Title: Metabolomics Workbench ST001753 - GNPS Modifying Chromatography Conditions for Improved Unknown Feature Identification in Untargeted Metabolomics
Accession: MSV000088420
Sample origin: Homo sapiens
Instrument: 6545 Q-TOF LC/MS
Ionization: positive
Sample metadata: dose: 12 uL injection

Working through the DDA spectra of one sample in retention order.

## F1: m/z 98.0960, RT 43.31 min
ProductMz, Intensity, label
98.097, 999, C6H12N+ (precursor)
70.065, 794, C4H8N+ (C2H4 lost)
42.034, 732, C2H4N+ (C4H8 lost)
68.051, 172, 
44.050, 159, C2H6N+ (C4H6 lost)
96.080, 94, 
41.039, 82, C3H5+ (C3H7N lost)
57.057, 39, 
68.087, 39, 
70.095, 26, 
Result: Ion formula C6H12N+; adduct and structure open. (p = 1.00).
Ranked candidates: 1-methylpiperidin-3-ol, CN1CCCC(O)C1 as [M+H-H2O]+ (10%) | 1-methyl-1-azoniabicyclo[3.1.0]hexane, C[N+]12CCCC1C2 as [M]+ (5%) | 1-ethyl-3,4-dihydro-2H-pyrrol-1-ium, CC[N+]1=CCCC1 as [M]+ (3%) | not listed (82%)

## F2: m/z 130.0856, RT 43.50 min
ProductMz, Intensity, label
84.081, 999, C5H10N+ (CH2O2 lost)
41.039, 207, C3H5+ (C3H7NO2 lost)
56.050, 101, C3H6N+ (C3H6O2 lost)
57.070, 99, C4H9+ (C2H3NO2 lost)
130.082, 62, 
74.095, 56, 
67.055, 52, 
45.033, 25, 
Result: Ion C6H12NO2+, likely [M+H]+ of C6H11NO2; structure open. Likely class: Carboxylic acids and derivatives. (p = 0.97).
Ranked candidates for C6H11NO2 [M+H]+: Pipecolic acid, O=C(O)C1CCCCN1 (22%) | 2-iminohexanoic acid, CCCCC(=N)C(=O)O (4%) | 2-imino-3-methylpentanoic acid, CCC(C)C(=N)C(=O)O (4%) | not listed (70%)

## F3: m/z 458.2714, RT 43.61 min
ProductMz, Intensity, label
458.270, 999, C19H36N7O6+ (precursor)
45.045, 563, 
119.083, 245, 
215.138, 218, C10H19N2O3+
359.205, 200, C14H27N6O5+ (C5H9NO lost)
135.080, 191, C9H11O+
133.061, 176, C4H9N2O3+
244.142, 150, 
227.119, 114, C14H15N2O+
70.064, 104, C4H8N+
Result: Ion C19H36N7O6+, likely [M+H]+ of C19H35N7O6; structure open. Likely class: Polypeptides. (p = 0.91).
Ranked candidates for C19H35N7O6 [M+H]+: CC(C)C(NC(=O)C1CCCN1C(=O)C(CCCNC(=N)N)NC(=O)C(N)CO)C(=O)O (in silico) (16%) | not listed (84%)

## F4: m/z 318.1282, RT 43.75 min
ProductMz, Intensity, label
190.098, 999, C10H12N3O+
238.117, 553, C11H16N3O3+ (CH4O4 lost)
95.060, 408, C5H7N2+
220.106, 299, C11H14N3O2+ (CH6O5 lost)
81.044, 263, C4H5N2+
256.128, 221, C11H18N3O4+ (CH2O3 lost)
202.098, 186, C11H12N3O+
156.076, 170, C6H10N3O2+
110.072, 158, C5H8N3+
81.033, 135, C5H5O+
Result: Ion C12H20N3O7+, likely [M+H]+ of C12H19N3O7; structure open. Likely class: Carboxylic acids and derivatives. (p = 0.94).
Ranked candidates for C12H19N3O7 [M+H]+: <small>D</small>-Fructose-<small>L</small>-histidine, O=C(O)C(Cc1cnc[nH]1)NCC(=O)C(O)C(O)C(O)CO (19%) | N-(1-Deoxy-1-fructosyl)histidine, O=C(O)C(Cc1c[nH]cn1)NCC1(O)OC(CO)C(O)C1O (12%) | O=C(O)C(Cc1cnc[nH]1)NCC1(O)OCC(O)C(O)C1O (5%) | not listed (64%)

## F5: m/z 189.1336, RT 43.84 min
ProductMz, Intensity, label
84.081, 999, C5H10N+
144.112, 499, C6H14N3O+ (CH3NO lost)
60.055, 138, 
86.095, 133, C5H12N+
56.048, 127, C3H6N+
41.039, 85, C3H5+
129.103, 71, 
65.040, 70, 
102.053, 66, 
130.083, 58, 
Result: Tentative: Homoarginine (C7H16N4O2, [M+H]+), N=C(N)NCCCCC(N)C(=O)O, or a close isomer. Belongs to Carboxylic acids and derivatives.

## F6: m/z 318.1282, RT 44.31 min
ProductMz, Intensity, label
190.097, 999, C10H12N3O+
238.120, 511, C11H16N3O3+ (CH4O4 lost)
220.105, 283, 
110.071, 252, C5H8N3+
156.078, 229, 
95.060, 172, C5H7N2+
124.085, 172, 
83.060, 153, C4H7N2+
282.107, 144, C12H16N3O5+ (2 H2O lost)
154.098, 130, C7H12N3O+
Result: Ion C12H20N3O7+, likely [M+H]+ of C12H19N3O7; structure open. Likely class: Carboxylic acids and derivatives. (p = 0.95).
Ranked candidates for C12H19N3O7 [M+H]+: <small>D</small>-Fructose-<small>L</small>-histidine, O=C(O)C(Cc1cnc[nH]1)NCC(=O)C(O)C(O)C(O)CO (19%) | N-(1-Deoxy-1-fructosyl)histidine, O=C(O)C(Cc1c[nH]cn1)NCC1(O)OC(CO)C(O)C1O (12%) | O=C(O)C(Cc1cnc[nH]1)NCC1(O)OCC(O)C(O)C1O (5%) | not listed (64%)

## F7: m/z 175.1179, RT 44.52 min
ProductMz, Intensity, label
70.065, 999, C4H8N+
60.056, 347, 
116.069, 162, 
130.098, 56, C5H12N3O+ (CH3NO lost)
42.034, 31, 
158.087, 30, 
72.080, 29, C4H10N+
112.085, 26, 
114.098, 21, 
Result: Putatively Arginine (C6H14N4O2, [M+H]+): N=C(N)NCCCC(N)C(=O)O

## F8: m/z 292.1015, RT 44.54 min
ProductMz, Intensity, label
97.029, 999, C5H5O2+
226.069, 579, C10H12NO5+ (CH6O3 lost)
114.054, 479, C5H8NO2+
84.043, 349, C4H6NO+
148.060, 285, C5H10NO4+
102.054, 277, C4H8NO2+
69.033, 258, C4H5O+
142.049, 243, C6H8NO3+
161.069, 223, 
130.048, 196, 
Result: Ion formula C11H18NO8+; adduct and structure open. (p = 1.00)

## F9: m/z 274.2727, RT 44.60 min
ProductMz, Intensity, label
274.273, 999, C16H36NO2+ (precursor)
106.086, 197, C4H12NO2+
256.263, 166, C16H34NO+ (H2O lost)
97.028, 115, 
88.076, 93, C4H10NO+
70.065, 75, C4H8N+
230.245, 57, 
41.038, 38, C3H5+
102.090, 38, 
57.070, 32, C4H9+
Result: Ion formula C16H36NO2+; adduct and structure open. (p = 1.00).
Ranked candidates: Palmitic acid, CCCCCCCCCCCCCCCC(=O)O as [M+NH4]+ (30%) | Lauryldiethanolamine, CCCCCCCCCCCCN(CCO)CCO as [M+H]+ (25%) | not listed (45%)

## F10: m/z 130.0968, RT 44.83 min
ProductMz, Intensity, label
60.056, 999, 
70.065, 992, C4H8N+ (CH4N2O lost)
43.055, 868, C3H7+ (C2H5N3O lost)
71.049, 678, C4H7O+ (CH5N3 lost)
41.039, 529, C3H5+ (C2H7N3O lost)
57.071, 410, C4H9+ (CH3N3O lost)
130.097, 265, C5H12N3O+ (precursor)
84.043, 253, 
88.076, 228, C4H10NO+ (CH2N2 lost)
60.080, 200, C3H10N+ (C2H2N2O lost)
Result: Ion C5H12N3O+, likely [M+H]+ of C5H11N3O; structure open. (p = 0.93).
Ranked candidates: 4-guanidinobutanal, N=C(N)NCCCC=O as [M+H]+ (34%) | 1-(diaminomethylidene)pyrrolidin-1-ium-2-ol, NC(N)=[N+]1CCCC1O as [M+H]+ (11%) | not listed (55%)

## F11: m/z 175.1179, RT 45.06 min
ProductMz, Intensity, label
70.065, 999, C4H8N+
60.055, 214, 
116.070, 116, C5H10NO2+ (*CCCC(N)C(=O)O)
130.097, 80, C5H12N3O+ (CH3NO lost)
71.049, 47, C4H7O+
72.080, 28, C4H10N+
158.091, 23, C6H12N3O2+ (NH3 lost)
175.120, 21, C6H15N4O2+ (precursor)
Result: Arginine, C6H14N4O2, [M+H]+, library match (level 2). SMILES N=C(N)NCCCC(N)C(=O)O. (Organic acids and derivatives / Carboxylic acids and derivatives)

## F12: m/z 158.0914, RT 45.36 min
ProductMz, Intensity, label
70.065, 999, C4H8N+ (C2H4N2O2 lost)
112.086, 339, C5H10N3+ (CH2O2 lost)
158.091, 153, C6H12N3O2+ (precursor)
116.070, 102, C5H10NO2+ (CH2N2 lost)
46.030, 49, CH4NO+
43.029, 39, 
141.068, 34, 
71.049, 32, 
96.041, 26, 
85.066, 25, 
Result: Ion C6H12N3O2+, likely [M+H]+ of C6H11N3O2; structure open. (p = 0.96).
Ranked candidates for C6H11N3O2 [M+H]+: 2-amino-5-(cyanoamino)pentanoic acid, N#CNCCCC(N)C(=O)O (30%) | NC1=NCCCC(C(=O)O)N1 (23%) | 2-amino-2-(propyliminomethylimino)acetic acid, CCCN=CN=C(N)C(=O)O (4%) | not listed (43%)

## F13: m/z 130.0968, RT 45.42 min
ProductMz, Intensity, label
43.055, 999, C3H7+ (C2H5N3O lost)
71.049, 698, C4H7O+ (CH5N3 lost)
70.065, 641, C4H8N+ (CH4N2O lost)
41.039, 389, C3H5+ (C2H7N3O lost)
60.056, 240, 
56.049, 77, C3H6N+ (C2H6N2O lost)
84.044, 39, 
73.064, 35, 
57.069, 32, 
130.093, 28, 
Result: Ion C5H12N3O+, likely [M+H]+ of C5H11N3O; structure open. (p = 0.93).
Ranked candidates: 4-guanidinobutanal, N=C(N)NCCCC=O as [M+H]+ (34%) | 1-(diaminomethylidene)pyrrolidin-1-ium-2-ol, NC(N)=[N+]1CCCC1O as [M+H]+ (11%) | not listed (55%)

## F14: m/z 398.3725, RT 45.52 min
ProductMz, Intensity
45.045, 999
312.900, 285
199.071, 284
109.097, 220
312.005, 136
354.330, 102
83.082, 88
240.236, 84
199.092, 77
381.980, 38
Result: No annotation.

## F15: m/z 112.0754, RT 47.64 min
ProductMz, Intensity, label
56.050, 999, C3H6N+ (C3H4O lost)
67.054, 507, C5H7+ (CH3NO lost)
41.040, 473, C3H5+ (C3H5NO lost)
42.035, 368, C2H4N+ (C4H6O lost)
84.082, 351, 
84.043, 242, 
68.049, 228, C4H6N+ (C2H4O lost)
83.060, 214, 
68.025, 208, 
44.014, 183, CH2NO+ (C5H8 lost)
Result: Ion C6H10NO+, likely [M+H]+ of C6H9NO; structure open. (p = 0.93).
Ranked candidates for C6H9NO [M+H]+: 2,3,4,5-tetrahydropyridine-6-carbaldehyde, O=CC1=NCCCC1 (32%) | 1,2,3,4-tetrahydropyridine-5-carbaldehyde, O=CC1=CNCCC1 (8%) | not listed (60%)

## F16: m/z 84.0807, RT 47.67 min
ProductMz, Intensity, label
56.050, 999, C3H6N+ (C2H4 lost)
84.081, 667, C5H10N+ (precursor)
55.055, 177, C4H7+ (CH3N lost)
67.054, 74, C5H7+ (NH3 lost)
69.057, 61, 
42.034, 43, C2H4N+ (C3H6 lost)
41.039, 40, 
43.042, 30, 
Result: Ion formula C5H10N+; adduct and structure open. (p = 1.00) Co-elutes with F15, which gives this ion as a fragment: possibly formed in the source.

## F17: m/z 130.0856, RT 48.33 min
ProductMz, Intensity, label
84.081, 999, C5H10N+ (CH2O2 lost)
56.050, 249, C3H6N+ (C3H6O2 lost)
41.039, 150, C3H5+ (C3H7NO2 lost)
57.070, 80, C4H9+ (C2H3NO2 lost)
Result: Ion C6H12NO2+, likely [M+H]+ of C6H11NO2; structure open. Likely class: Carboxylic acids and derivatives. (p = 0.98).
Ranked candidates for C6H11NO2 [M+H]+: Pipecolic acid, O=C(O)C1CCCCN1 (22%) | 2-iminohexanoic acid, CCCCC(=N)C(=O)O (4%) | 2-imino-3-methylpentanoic acid, CCC(C)C(=N)C(=O)O (4%) | not listed (70%)

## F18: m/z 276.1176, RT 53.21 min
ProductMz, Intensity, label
130.049, 999, C5H8NO3+
84.044, 773, C4H6NO+
101.071, 156, C4H9N2O+
145.040, 140, C8H5N2O+
147.076, 114, C5H11N2O3+
151.039, 106, C8H7O3+
188.932, 106, 
85.045, 103, 
242.059, 101, 
150.056, 75, 
Result: Ion formula C10H18N3O6+; adduct and structure open. (p = 1.00)

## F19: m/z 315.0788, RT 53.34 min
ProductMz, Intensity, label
315.079, 999, C10H16N2NaO8+ (precursor)
182.041, 194, 
257.078, 106, C10H13N2O6+ (H3NaO2 lost)
70.065, 98, C4H8N+
239.063, 95, C8H12N2NaO5+ (C2H4O3 lost)
138.053, 67, C5H9NNaO2+
143.077, 64, 
253.071, 50, 
258.069, 49, 
121.064, 46, C8H9O+
Result: [M+Na]+ of C10H16N2O8: EDTA, O=C(O)CN(CCN(CC(=O)O)CC(=O)O)CC(=O)O. Likely class: Carboxylic acids and derivatives. (p = 0.91).
Ranked candidates for C10H16N2O8 [M+Na]+: EDTA, O=C(O)CN(CCN(CC(=O)O)CC(=O)O)CC(=O)O (91%) | not listed (9%)

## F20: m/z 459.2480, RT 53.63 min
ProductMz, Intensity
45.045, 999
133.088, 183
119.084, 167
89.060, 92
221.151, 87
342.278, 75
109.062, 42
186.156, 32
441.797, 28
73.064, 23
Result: Not annotated.

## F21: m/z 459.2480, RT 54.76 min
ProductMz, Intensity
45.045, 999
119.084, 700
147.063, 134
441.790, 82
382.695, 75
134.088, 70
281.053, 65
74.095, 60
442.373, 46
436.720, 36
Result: Unknown.

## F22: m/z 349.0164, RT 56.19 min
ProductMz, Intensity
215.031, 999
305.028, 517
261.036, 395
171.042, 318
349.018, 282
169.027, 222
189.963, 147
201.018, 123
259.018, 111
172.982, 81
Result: No confident match or formula.

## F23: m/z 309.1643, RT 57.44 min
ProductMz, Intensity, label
84.082, 999, C5H10N+
111.043, 723, C6H7O2+
274.126, 511, C12H20NO6+ (H2O + NH3 lost)
256.118, 489, C12H18NO5+ (2 H2O + NH3 lost)
81.033, 418, C5H5O+
86.095, 395, C5H12N+
147.113, 268, C6H15N2O2+
83.051, 257, 
273.147, 223, 
212.124, 207, 
Result: Ion C12H25N2O7+, likely [M+H]+ of C12H24N2O7; structure open. (p = 0.94).
Ranked candidates for C12H24N2O7 [M+H]+: fructosyl-lysine, NC(CCCCNCC(=O)C(O)C(O)C(O)CO)C(=O)O (27%) | NCCCCC(NCC1(O)OC(CO)C(O)C1O)C(=O)O (6%) | NC(CCCCNC1(CO)OC(CO)C(O)C1O)C(=O)O (4%) | NC(CCCCNCC1(O)OCC(O)C(O)C1O)C(=O)O (4%) | NCCCCC(NCC(=O)C(O)C(O)C(O)CO)C(=O)O (3%) | not listed (56%)

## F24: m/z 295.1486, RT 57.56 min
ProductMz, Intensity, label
242.101, 999, C11H16NO5+ (2 H2O + NH3 lost)
259.128, 819, C11H19N2O5+ (2 H2O lost)
198.113, 753, C10H16NO3+ (CH7NO4 lost)
260.112, 750, C11H18NO6+ (H2O + NH3 lost)
116.070, 673, C5H10NO2+
70.066, 643, C4H8N+
128.071, 418, C6H10NO2+
115.085, 378, 
72.080, 341, C4H10N+
114.055, 340, C5H8NO2+
Result: Ion C11H23N2O7+, likely [M+H]+ of C11H22N2O7; structure open. Likely class: Carboxylic acids and derivatives. (p = 0.97).
Ranked candidates for C11H22N2O7 [M+H]+: NCCCC(NCC(=O)C(O)C(O)C(O)CO)C(=O)O (18%) | NC(CCCNCC(=O)C(O)C(O)C(O)CO)C(=O)O (in silico) (8%) | not listed (74%)

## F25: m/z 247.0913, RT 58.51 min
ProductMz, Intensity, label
132.065, 999, C5H10NO3+
160.060, 815, C6H10NO4+ (C3H5NO2 lost)
88.039, 434, C3H6NO2+
114.054, 294, C5H8NO2+
74.059, 174, C3H8NO+
42.034, 173, C2H4N+
86.061, 171, C4H8NO+
102.052, 145, 
186.157, 142, 
144.085, 141, 
Result: Ion formula C9H15N2O6+; adduct and structure open. Likely class: Carboxylic acids and derivatives. (p = 1.00).
Ranked candidates: O=C(O)CN(CO)CCN(CC(=O)O)CC(=O)O as [M+H-H2O]+ (17%) | C=[N+](CCN(CC(=O)O)CC(=O)O)CC(=O)O as [M]+ (6%) | not listed (77%)

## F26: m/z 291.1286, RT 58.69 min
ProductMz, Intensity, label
160.060, 999, C6H10NO4+
132.065, 632, C5H10NO3+
159.076, 362, C6H11N2O3+
130.049, 339, C5H8NO3+
246.107, 336, C9H16N3O5+ (CH3NO lost)
158.092, 281, C6H12N3O2+
86.060, 246, C4H8NO+
129.068, 228, 
113.070, 173, C5H9N2O+
243.249, 153, 
Result: Ion C10H19N4O6+, likely [M+H]+ of C10H18N4O6; structure open. Likely class: Carboxylic acids and derivatives. (p = 0.98).
Ranked candidates for C10H18N4O6 [M+H]+: NC(=O)CN(CCN(CC(=O)O)CC(=O)O)CC(N)=O (50%) | NC(=O)CN(CCN(CC(N)=O)CC(=O)O)CC(=O)O (15%) | NC(=O)CN(CCN(CNC=O)CC(=O)O)COC=O (4%) | not listed (31%)

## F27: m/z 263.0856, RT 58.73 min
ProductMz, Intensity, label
130.051, 999, C5H8NO3+
56.050, 212, C3H6N+
102.054, 210, C4H8NO2+
84.045, 122, C4H6NO+
73.029, 97, C3H5O2+
189.063, 97, 
179.141, 85, 
109.101, 70, C8H13+
215.214, 50, 
134.047, 25, 
Result: Ion C9H15N2O7+, likely [M+H]+ of C9H14N2O7; structure open. Likely class: Carboxylic acids and derivatives. (p = 0.93).
Ranked candidates for C9H14N2O7 [M+H]+: O=CN(CCN(CC(=O)O)CC(=O)O)CC(=O)O (in silico) (21%) | not listed (79%)

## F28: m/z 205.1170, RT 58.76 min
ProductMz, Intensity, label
72.082, 999, C4H10N+
44.050, 299, C2H6N+
124.038, 213, C6H6NO2+ (C2H11NO2 lost)
160.061, 196, C6H10NO4+ (C2H7N lost)
116.067, 184, 
41.039, 118, C3H5+
57.051, 107, 
84.966, 67, 
Result: Ion C8H17N2O4+, likely [M+H]+ of C8H16N2O4; structure open. (p = 0.95)

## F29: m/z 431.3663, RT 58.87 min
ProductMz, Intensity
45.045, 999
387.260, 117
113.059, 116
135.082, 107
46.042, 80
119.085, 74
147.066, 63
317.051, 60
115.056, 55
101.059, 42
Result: Unassigned.

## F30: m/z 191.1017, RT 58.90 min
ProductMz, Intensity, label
58.065, 999, C3H8N+
78.985, 288, 
116.071, 247, C5H10NO2+ (C2H5NO2 lost)
60.046, 230, 
119.084, 220, 
132.063, 190, 
102.052, 185, 
44.050, 162, C2H6N+
105.070, 160, 
154.823, 113, 
Result: Ion formula C7H15N2O4+; adduct and structure open. (p = 0.92).
Ranked candidates for C7H14N2O4 [M+H]+: 2-(2-aminobutanoylamino)-3-hydroxypropanoic acid, CCC(N)C(=O)NC(CO)C(=O)O (16%) | not listed (84%)
